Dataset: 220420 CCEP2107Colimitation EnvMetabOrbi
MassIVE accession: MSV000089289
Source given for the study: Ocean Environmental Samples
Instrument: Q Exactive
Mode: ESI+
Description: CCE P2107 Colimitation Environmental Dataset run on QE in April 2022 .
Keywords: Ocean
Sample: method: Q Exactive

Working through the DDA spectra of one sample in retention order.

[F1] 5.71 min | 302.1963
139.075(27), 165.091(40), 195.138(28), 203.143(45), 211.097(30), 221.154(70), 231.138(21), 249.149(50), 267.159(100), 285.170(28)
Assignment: C15H28NO5+; most likely C15H24O5 as [M+NH4]+. No structure assigned. Confidence 0.99.
Assigned peaks: 139.075: C8H11O2+; 165.091: C10H13O2+; 195.138: C12H19O2+; 203.143: C14H19O+; 221.154: C14H21O2+; 231.138: C15H19O2+; 249.149: C15H21O3+; 267.159: C15H23O4+; 285.170: C15H25O5+

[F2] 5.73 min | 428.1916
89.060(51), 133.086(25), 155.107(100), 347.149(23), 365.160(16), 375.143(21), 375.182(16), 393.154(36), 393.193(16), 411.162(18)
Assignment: C20H30NO9+; most likely C20H26O9 as [M+NH4]+. No structure assigned. Confidence 0.99.
Assigned peaks: 89.060: C4H9O2+; 155.107: C9H15O2+; 347.149: C19H23O6+; 365.160: C19H25O7+; 375.143: C20H23O7+; 393.154: C20H25O8+

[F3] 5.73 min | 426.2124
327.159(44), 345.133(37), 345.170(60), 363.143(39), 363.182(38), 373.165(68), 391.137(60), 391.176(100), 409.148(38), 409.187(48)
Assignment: C21H32NO8+; most likely C21H28O8 as [M+NH4]+. No structure assigned. Confidence 0.98.
Assigned peaks: 327.159: C20H23O4+; 345.133: C19H21O6+; 345.170: C20H25O5+; 363.143: C19H23O7+; 373.165: C21H25O6+; 391.176: C21H27O7+; 409.187: C21H29O8+

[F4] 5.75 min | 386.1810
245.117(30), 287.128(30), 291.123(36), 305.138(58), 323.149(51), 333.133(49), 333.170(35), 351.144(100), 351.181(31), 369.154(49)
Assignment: C18H28NO8+; most likely C18H24O8 as [M+NH4]+. No structure assigned. Confidence 0.97.
Assigned peaks: 245.117: C15H17O3+; 287.128: C17H19O4+; 291.123: C16H19O5+; 305.138: C17H21O5+; 323.149: C17H23O6+; 333.133: C18H21O6+; 351.144: C18H23O7+; 369.154: C18H25O8+

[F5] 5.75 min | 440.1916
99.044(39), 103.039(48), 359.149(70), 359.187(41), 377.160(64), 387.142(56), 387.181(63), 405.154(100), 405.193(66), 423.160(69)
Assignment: C21H30NO9+; most likely C21H26O9 as [M+NH4]+. No structure assigned. Confidence 0.96.
Assigned peaks: 99.044: C5H7O2+; 103.039: C4H7O3+; 359.149: C20H23O6+; 377.160: C20H25O7+; 405.154: C21H25O8+

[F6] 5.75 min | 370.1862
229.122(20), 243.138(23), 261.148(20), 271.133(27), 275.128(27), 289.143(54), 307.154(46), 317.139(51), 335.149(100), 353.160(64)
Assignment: C18H28NO7+; most likely C18H24O7 as [M+NH4]+. No structure assigned. Confidence 0.98.
Assigned peaks: 229.122: C15H17O2+; 243.138: C16H19O2+; 261.148: C16H21O3+; 271.133: C17H19O3+; 275.128: C16H19O4+; 289.143: C17H21O4+; 307.154: C17H23O5+; 317.139: C18H21O5+; 335.149: C18H23O6+; 353.160: C18H25O7+

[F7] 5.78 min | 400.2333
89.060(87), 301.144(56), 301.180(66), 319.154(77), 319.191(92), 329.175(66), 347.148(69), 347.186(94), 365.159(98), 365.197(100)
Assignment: C20H34NO7+; most likely C20H30O7 as [M+NH4]+. No structure assigned. Confidence 0.91.
Assigned peaks: 89.060: C4H9O2+; 301.144: C18H21O4+; 301.180: C19H25O3+; 319.154: C18H23O5+; 319.191: C19H27O4+; 329.175: C20H25O4+; 347.186: C20H27O5+; 365.197: C20H29O6+

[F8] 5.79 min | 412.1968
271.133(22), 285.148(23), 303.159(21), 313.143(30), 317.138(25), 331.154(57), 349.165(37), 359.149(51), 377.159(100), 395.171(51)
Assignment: C20H30NO8+; most likely C20H26O8 as [M+NH4]+. No structure assigned. Confidence 0.98.
Assigned peaks: 271.133: C17H19O3+; 285.148: C18H21O3+; 303.159: C18H23O4+; 313.143: C19H21O4+; 317.138: C18H21O5+; 331.154: C19H23O5+; 349.165: C19H25O6+; 359.149: C20H23O6+; 377.159: C20H25O7+; 395.171: C20H27O8+

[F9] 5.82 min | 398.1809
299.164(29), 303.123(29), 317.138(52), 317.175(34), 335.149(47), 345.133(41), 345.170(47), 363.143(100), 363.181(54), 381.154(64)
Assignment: C19H28NO8+; most likely C19H24O8 as [M+NH4]+. No structure assigned. Confidence 0.98.
Assigned peaks: 303.123: C17H19O5+; 317.138: C18H21O5+; 335.149: C18H23O6+; 345.133: C19H21O6+; 363.143: C19H23O7+; 381.154: C19H25O8+

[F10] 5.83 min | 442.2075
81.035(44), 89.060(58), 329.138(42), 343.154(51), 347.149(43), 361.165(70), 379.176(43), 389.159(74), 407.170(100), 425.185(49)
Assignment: C21H32NO9+; most likely C21H28O9 as [M+NH4]+. No structure assigned. Confidence 0.96.
Assigned peaks: 89.060: C4H9O2+; 329.138: C19H21O5+; 343.154: C20H23O5+; 347.149: C19H23O6+; 361.165: C20H25O6+; 379.176: C20H27O7+; 389.159: C21H25O7+; 407.170: C21H27O8+

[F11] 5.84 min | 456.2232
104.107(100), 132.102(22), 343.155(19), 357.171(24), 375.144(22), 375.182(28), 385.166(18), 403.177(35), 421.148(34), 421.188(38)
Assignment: Composition C22H34NO9+; not identified further. Confidence 0.98.
Assigned peaks: 343.155: C20H23O5+; 357.171: C21H25O5+; 375.144: C20H23O7+; 385.166: C22H25O6+; 403.177: C22H27O7+

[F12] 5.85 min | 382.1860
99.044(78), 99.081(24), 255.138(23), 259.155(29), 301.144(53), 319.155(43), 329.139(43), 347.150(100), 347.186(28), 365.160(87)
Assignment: Composition C19H28NO7+; not identified further. Confidence 1.00.
Assigned peaks: 99.044: C5H7O2+; 99.081: C6H11O+; 255.138: C17H19O2+; 259.155: C13H23O5+; 301.144: C18H21O4+; 319.155: C18H23O5+; 329.139: C19H21O5+; 347.150: C19H23O6+; 365.160: C19H25O7+

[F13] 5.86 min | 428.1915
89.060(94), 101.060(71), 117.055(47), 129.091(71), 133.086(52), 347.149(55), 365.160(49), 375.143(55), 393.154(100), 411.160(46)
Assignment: C20H30NO9+; most likely C20H26O9 as [M+NH4]+. No structure assigned. Confidence 0.98.
Assigned peaks: 89.060: C4H9O2+; 101.060: C5H9O2+; 117.055: C5H9O3+; 129.091: C7H13O2+; 347.149: C19H23O6+; 365.160: C19H25O7+; 375.143: C20H23O7+; 393.154: C20H25O8+

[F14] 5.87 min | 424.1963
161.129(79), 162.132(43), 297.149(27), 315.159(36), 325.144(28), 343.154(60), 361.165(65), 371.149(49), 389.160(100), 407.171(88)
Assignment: Composition C21H30NO8+; not identified further. Confidence 0.99.
Assigned peaks: 297.149: C19H21O3+; 315.159: C19H23O4+; 325.144: C20H21O4+; 343.154: C20H23O5+; 361.165: C20H25O6+; 371.149: C21H23O6+; 389.160: C21H25O7+; 407.171: C21H27O8+

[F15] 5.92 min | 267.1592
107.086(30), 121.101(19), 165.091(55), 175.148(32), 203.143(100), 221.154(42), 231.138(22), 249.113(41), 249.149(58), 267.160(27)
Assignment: Composition C15H23O4+; not identified further. Likely class: Prenol lipids. Confidence 1.00.
Assigned peaks: 107.086: C8H11+; 165.091: C10H13O2+; 175.148: C13H19+; 203.143: C14H19O+; 221.154: C14H21O2+; 231.138: C15H19O2+; 249.149: C15H21O3+; 267.160: C15H23O4+ precursor

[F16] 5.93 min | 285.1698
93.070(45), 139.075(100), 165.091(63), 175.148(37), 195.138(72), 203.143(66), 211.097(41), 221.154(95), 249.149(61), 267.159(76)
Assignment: C15H25O5+; most likely C15H24O5 as [M+H]+. No structure assigned. Confidence 0.96.
Assigned peaks: 93.070: C7H9+; 139.075: C8H11O2+; 165.091: C10H13O2+; 175.148: C13H19+; 195.138: C12H19O2+; 203.143: C14H19O+; 211.097: C11H15O4+; 221.154: C14H21O2+; 249.149: C15H21O3+; 267.159: C15H23O4+

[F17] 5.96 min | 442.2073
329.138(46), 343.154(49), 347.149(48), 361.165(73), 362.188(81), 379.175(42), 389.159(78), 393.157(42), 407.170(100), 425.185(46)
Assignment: C21H32NO9+; most likely C21H28O9 as [M+NH4]+. No structure assigned. Confidence 0.95.
Assigned peaks: 329.138: C19H21O5+; 343.154: C20H23O5+; 347.149: C19H23O6+; 361.165: C20H25O6+; 379.175: C20H27O7+; 389.159: C21H25O7+; 407.170: C21H27O8+

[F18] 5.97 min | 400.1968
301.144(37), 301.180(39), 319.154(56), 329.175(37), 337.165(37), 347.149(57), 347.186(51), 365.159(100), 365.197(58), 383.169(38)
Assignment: Composition C19H30NO8+; not identified further. Confidence 0.99.
Assigned peaks: 301.144: C18H21O4+; 319.154: C18H23O5+; 337.165: C18H25O6+; 347.149: C19H23O6+; 365.159: C19H25O7+

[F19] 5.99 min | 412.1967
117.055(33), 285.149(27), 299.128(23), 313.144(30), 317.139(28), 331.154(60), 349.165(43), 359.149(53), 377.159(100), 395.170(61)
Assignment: C20H30NO8+; most likely C20H26O8 as [M+NH4]+. No structure assigned. Confidence 0.91.
Assigned peaks: 117.055: C5H9O3+; 285.149: C18H21O3+; 299.128: C18H19O4+; 313.144: C19H21O4+; 317.139: C18H21O5+; 331.154: C19H23O5+; 349.165: C19H25O6+; 359.149: C20H23O6+; 377.159: C20H25O7+; 395.170: C20H27O8+

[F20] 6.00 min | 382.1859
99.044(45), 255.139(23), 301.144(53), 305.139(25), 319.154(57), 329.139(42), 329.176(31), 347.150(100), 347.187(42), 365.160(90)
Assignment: C19H28NO7+; most likely C19H24O7 as [M+NH4]+. No structure assigned. Confidence 0.95.
Assigned peaks: 99.044: C5H7O2+; 255.139: C17H19O2+; 301.144: C18H21O4+; 305.139: C17H21O5+; 319.154: C18H23O5+; 329.139: C19H21O5+; 347.150: C19H23O6+; 365.160: C19H25O7+

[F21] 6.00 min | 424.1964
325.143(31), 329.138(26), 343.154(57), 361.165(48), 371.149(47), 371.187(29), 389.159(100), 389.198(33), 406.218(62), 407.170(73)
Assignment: Composition C21H30NO8+; not identified further. Confidence 0.99.
Assigned peaks: 325.143: C20H21O4+; 329.138: C19H21O5+; 343.154: C20H23O5+; 361.165: C20H25O6+; 371.149: C21H23O6+; 389.159: C21H25O7+; 407.170: C21H27O8+

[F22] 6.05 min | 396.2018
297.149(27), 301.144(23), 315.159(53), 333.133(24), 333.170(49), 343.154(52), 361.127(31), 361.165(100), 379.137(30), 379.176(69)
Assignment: C20H30NO7+; most likely C20H26O7 as [M+NH4]+. No structure assigned. Confidence 0.99.
Assigned peaks: 297.149: C19H21O3+; 301.144: C18H21O4+; 315.159: C19H23O4+; 333.133: C18H21O6+; 333.170: C19H25O5+; 343.154: C20H23O5+; 361.165: C20H25O6+; 379.176: C20H27O7+

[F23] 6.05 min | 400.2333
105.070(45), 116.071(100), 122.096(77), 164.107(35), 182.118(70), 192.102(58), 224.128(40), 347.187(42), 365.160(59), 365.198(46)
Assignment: Composition C20H34NO7+; not identified further. Confidence 0.95.
Assigned peaks: 105.070: C8H9+; 164.107: C10H14NO+; 182.118: C10H16NO2+; 192.102: C11H14NO2+; 224.128: C12H18NO3+; 347.187: C20H27O5+

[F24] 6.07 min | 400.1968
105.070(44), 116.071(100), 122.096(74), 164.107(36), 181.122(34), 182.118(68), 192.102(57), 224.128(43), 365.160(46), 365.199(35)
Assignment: Composition C19H30NO8+; not identified further. Confidence 1.00.
Assigned peaks: 105.070: C8H9+; 164.107: C10H14NO+; 181.122: C11H17O2+; 182.118: C10H16NO2+; 192.102: C11H14NO2+; 224.128: C12H18NO3+; 365.160: C19H25O7+

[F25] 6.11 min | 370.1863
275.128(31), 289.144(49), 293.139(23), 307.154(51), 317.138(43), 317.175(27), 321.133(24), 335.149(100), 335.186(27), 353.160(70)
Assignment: C18H28NO7+; most likely C18H24O7 as [M+NH4]+. No structure assigned. Confidence 0.98.
Assigned peaks: 275.128: C16H19O4+; 289.144: C17H21O4+; 293.139: C16H21O5+; 307.154: C17H23O5+; 317.138: C18H21O5+; 321.133: C17H21O6+; 335.149: C18H23O6+; 353.160: C18H25O7+

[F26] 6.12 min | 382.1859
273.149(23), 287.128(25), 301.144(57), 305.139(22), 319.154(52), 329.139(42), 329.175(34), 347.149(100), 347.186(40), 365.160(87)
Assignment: C19H28NO7+; most likely C19H24O7 as [M+NH4]+. No structure assigned. Confidence 0.96.
Assigned peaks: 273.149: C17H21O3+; 287.128: C17H19O4+; 301.144: C18H21O4+; 305.139: C17H21O5+; 319.154: C18H23O5+; 329.139: C19H21O5+; 347.149: C19H23O6+; 365.160: C19H25O7+

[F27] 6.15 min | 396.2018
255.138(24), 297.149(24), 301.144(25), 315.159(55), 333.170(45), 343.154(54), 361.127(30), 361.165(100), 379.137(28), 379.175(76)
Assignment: C20H30NO7+; most likely C20H26O7 as [M+NH4]+. No structure assigned. Confidence 0.99.
Assigned peaks: 255.138: C17H19O2+; 297.149: C19H21O3+; 301.144: C18H21O4+; 315.159: C19H23O4+; 333.170: C19H25O5+; 343.154: C20H23O5+; 361.165: C20H25O6+; 379.175: C20H27O7+

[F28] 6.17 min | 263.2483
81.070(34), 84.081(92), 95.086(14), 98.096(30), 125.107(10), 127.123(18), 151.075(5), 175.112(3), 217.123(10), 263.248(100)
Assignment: Composition C17H31N2+; not identified further. Confidence 0.99.
Assigned peaks: 81.070: C6H9+; 84.081: C5H10N+; 95.086: C7H11+; 98.096: C6H12N+; 125.107: C7H13N2+; 127.123: C7H15N2+; 263.248: C17H31N2+ precursor

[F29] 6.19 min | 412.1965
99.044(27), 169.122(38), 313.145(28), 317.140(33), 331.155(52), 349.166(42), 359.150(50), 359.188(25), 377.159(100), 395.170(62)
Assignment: C20H30NO8+; most likely C20H26O8 as [M+NH4]+. No structure assigned. Confidence 0.97.
Assigned peaks: 99.044: C5H7O2+; 169.122: C10H17O2+; 313.145: C19H21O4+; 317.140: C18H21O5+; 359.150: C20H23O6+; 377.159: C20H25O7+; 395.170: C20H27O8+

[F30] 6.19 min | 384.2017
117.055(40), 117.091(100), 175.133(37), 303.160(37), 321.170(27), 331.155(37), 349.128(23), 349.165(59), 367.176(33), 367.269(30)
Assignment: C19H30NO7+; most likely C19H26O7 as [M+NH4]+. No structure assigned. Confidence 0.87.
Assigned peaks: 117.055: C5H9O3+; 117.091: C6H13O2+; 175.133: C9H19O3+; 303.160: C18H23O4+; 321.170: C18H25O5+; 331.155: C19H23O5+; 349.165: C19H25O6+; 367.176: C19H27O7+

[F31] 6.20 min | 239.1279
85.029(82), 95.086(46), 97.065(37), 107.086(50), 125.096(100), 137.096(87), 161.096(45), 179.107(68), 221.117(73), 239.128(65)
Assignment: C13H19O4+; most likely C13H18O4 as [M+H]+. No structure assigned. Confidence 0.96.
Assigned peaks: 85.029: C4H5O2+; 95.086: C7H11+; 97.065: C6H9O+; 107.086: C8H11+; 125.096: C8H13O+; 137.096: C9H13O+; 161.096: C11H13O+; 179.107: C11H15O2+; 221.117: C13H17O3+; 239.128: C13H19O4+ precursor

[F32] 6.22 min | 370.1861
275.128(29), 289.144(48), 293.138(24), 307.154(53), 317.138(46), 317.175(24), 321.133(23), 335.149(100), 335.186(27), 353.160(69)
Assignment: C18H28NO7+; most likely C18H24O7 as [M+NH4]+. No structure assigned. Confidence 0.99.
Assigned peaks: 275.128: C16H19O4+; 289.144: C17H21O4+; 293.138: C16H21O5+; 307.154: C17H23O5+; 317.138: C18H21O5+; 321.133: C17H21O6+; 335.149: C18H23O6+; 353.160: C18H25O7+

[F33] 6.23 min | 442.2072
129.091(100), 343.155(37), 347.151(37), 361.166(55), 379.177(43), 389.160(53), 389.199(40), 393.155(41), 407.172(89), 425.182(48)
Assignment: Composition C21H32NO9+; not identified further. Confidence 1.00.
Assigned peaks: 129.091: C7H13O2+; 343.155: C20H23O5+; 389.160: C21H25O7+; 393.155: C20H25O8+; 425.182: C21H29O9+

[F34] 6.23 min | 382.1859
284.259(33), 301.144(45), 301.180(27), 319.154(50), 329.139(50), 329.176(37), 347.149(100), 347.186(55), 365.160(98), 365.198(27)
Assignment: C19H28NO7+; most likely C19H24O7 as [M+NH4]+. No structure assigned. Confidence 0.94.
Assigned peaks: 301.144: C18H21O4+; 319.154: C18H23O5+; 329.139: C19H21O5+; 347.149: C19H23O6+; 365.160: C19H25O7+

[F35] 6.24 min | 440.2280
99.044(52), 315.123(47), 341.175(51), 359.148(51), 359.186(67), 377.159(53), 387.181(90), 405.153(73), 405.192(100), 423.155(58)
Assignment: C22H34NO8+; most likely C22H30O8 as [M+NH4]+. No structure assigned. Confidence 0.92.
Assigned peaks: 99.044: C5H7O2+; 341.175: C21H25O4+; 359.186: C21H27O5+; 377.159: C20H25O7+; 387.181: C22H27O6+; 405.192: C22H29O7+

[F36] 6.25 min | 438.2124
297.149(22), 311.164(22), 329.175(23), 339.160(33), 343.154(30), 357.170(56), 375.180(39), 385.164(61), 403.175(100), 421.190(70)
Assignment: C22H32NO8+; most likely C22H28O8 as [M+NH4]+. No structure assigned. Confidence 0.96.
Assigned peaks: 297.149: C19H21O3+; 311.164: C20H23O3+; 329.175: C20H25O4+; 339.160: C21H23O4+; 343.154: C20H23O5+; 357.170: C21H25O5+; 375.180: C21H27O6+; 385.164: C22H25O6+; 403.175: C22H27O7+

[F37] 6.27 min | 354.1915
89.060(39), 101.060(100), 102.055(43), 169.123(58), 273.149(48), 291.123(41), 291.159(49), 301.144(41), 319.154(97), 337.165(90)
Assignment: Composition C18H28NO6+; not identified further. Confidence 0.99.
Assigned peaks: 89.060: C4H9O2+; 101.060: C5H9O2+; 169.123: C10H17O2+; 273.149: C17H21O3+; 291.123: C16H19O5+; 291.159: C17H23O4+; 301.144: C18H21O4+; 319.154: C18H23O5+; 337.165: C18H25O6+

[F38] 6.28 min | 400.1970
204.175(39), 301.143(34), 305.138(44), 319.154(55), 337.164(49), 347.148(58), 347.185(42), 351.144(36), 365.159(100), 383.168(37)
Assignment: Composition C19H30NO8+; not identified further. Confidence 1.00.
Assigned peaks: 204.175: C14H22N+; 301.143: C18H21O4+; 305.138: C17H21O5+; 319.154: C18H23O5+; 337.164: C18H25O6+; 351.144: C18H23O7+; 365.159: C19H25O7+
